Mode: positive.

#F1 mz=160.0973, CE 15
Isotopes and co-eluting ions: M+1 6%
S, > 50 %: m/z 160.0972 [precursor]
W, ≤ 15 %: m/z 100.0772 [C5H10NO+] / 102.0543 [C4H8NO2+] / 102.0894 / 102.9679 / 103.0390 [C4H7O3+] / 103.0597 / 112.8903 / 124.0759 [C7H10NO+] / 142.0868 [C7H12NO2+]
What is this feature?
Composition C7H14NO3+; not identified further. Estimated probability 0.93. RT = 0.7 min.
Structure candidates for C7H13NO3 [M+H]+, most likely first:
  3,4-dihydroxy-3,5-dimethylpiperidin-2-one, CC1CNC(=O)C(C)(O)C1O, p=0.13
  N-(2-hydroxypropyl)-3-oxobutanamide, CC(=O)CC(=O)NCC(C)O, p=0.04
  2alpha,3beta,4alpha-Trihydroxynortropane, OC1C2CCC(N2)C(O)C1O, p=0.03
  something else, p=0.80

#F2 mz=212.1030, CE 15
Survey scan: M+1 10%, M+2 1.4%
S, > 50 %: m/z 124.0877 [C6H10N3+]
W, ≤ 15 %: m/z 101.9702 / 109.0405 / 109.0672 / 109.0733 / 110.0802 / 112.0895 / 114.0912 [C6H12NO+] / 118.9230 / 122.0611 [C7H8NO+] / 125.0723 [C6H9N2O+] / 125.0902 / 126.1060 / 133.0767 [C8H9N2+] / 148.0906 / 153.0635 / 165.1039 / 167.0828 / 169.0515 / 170.0918 [C7H12N3O2+] / 170.0974 / 193.9296
Identity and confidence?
C9H14N3O3+; most likely C9H13N3O3 as [M+H]+. No structure assigned. Estimated probability 0.95. RT = 0.8 min.
Structure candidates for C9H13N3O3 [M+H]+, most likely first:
  N-Acetyl-1-methyl-histidine, CC(=O)NC(Cc1cn(C)cn1)C(=O)O, p=0.31
  something else, p=0.69

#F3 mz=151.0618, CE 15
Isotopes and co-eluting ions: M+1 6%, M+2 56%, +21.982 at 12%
S, > 50 %: m/z 110.0363 [C4H4N3O+] / 151.0629 [precursor]
M, 15–50 %: m/z 108.0448 / 110.0590 / 136.0389
W, ≤ 15 %: m/z 106.0646 / 109.0459 / 111.0364 / 112.0510 [C4H6N3O+] / 122.0244 / 124.0507 [C5H6N3O+] / 133.0512 [C6H5N4+] / 135.0558
Annotation?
Composition C6H7N4O+; not identified further. Estimated probability 0.99. RT = 1.3 min

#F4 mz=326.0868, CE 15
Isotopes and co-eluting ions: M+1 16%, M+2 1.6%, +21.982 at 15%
S, > 50 %: m/z 150.0556 [C8H8NO2+]
M, 15–50 %: m/z 151.0590
W, ≤ 15 %: m/z 121.0280 / 122.0602 [C7H8NO+] / 132.0441 [C8H6NO+] / 133.0284 [C8H5O2+] / 133.0501 / 136.0611 [C4H10NO4+] / 136.0645
What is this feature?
C14H16NO8+; most likely C14H15NO8 as [M+H]+. No structure assigned. Estimated probability 0.92. RT = 1.4 min

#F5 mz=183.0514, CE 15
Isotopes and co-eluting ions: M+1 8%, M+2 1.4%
S, > 50 %: m/z 155.0569 [C5H7N4O2+] / 183.0510 [precursor]
M, 15–50 %: m/z 126.0309 [C4H4N3O2+]
W, ≤ 15 %: m/z 107.0708 / 115.0525 / 119.0579 / 127.0292 / 128.0358 / 128.0448 [C4H6N3O2+] / 130.0637 / 137.0462 / 137.1163 / 138.0196 / 138.0305 / 138.0562 / 139.0544 / 142.0947 / 148.0771 / 152.0043 / 152.0098 / 156.0537 / 156.0599 / 157.0646 / 158.8231 / 163.0915 / 165.0418 / 167.0612 / 168.0314 / 168.9648
What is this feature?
C6H7N4O3+; most likely C6H6N4O3 as [M+H]+. No structure assigned. Class: Imidazopyrimidines. Estimated probability 0.94. RT = 1.7 min.
Structure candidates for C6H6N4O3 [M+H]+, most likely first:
  1-methyluric acid, Cn1c(=O)[nH]c2[nH]c(=O)[nH]c2c1=O, p=0.35
  3-methyl-4,9-dihydropurine-2,6,8-trione, CN1C(=O)NC(=O)C2=NC(=O)NC21, p=0.28
  CN1C(=O)NC(=N)C(=NC=O)C1=O, p=0.17
  2-methoxy-7,9-dihydro-1H-purine-6,8-dione, COc1nc2[nH]c(=O)[nH]c2c(=O)[nH]1, p=0.08
  something else, p=0.12

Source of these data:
Acquired on: Waters SYNAPT G2-S
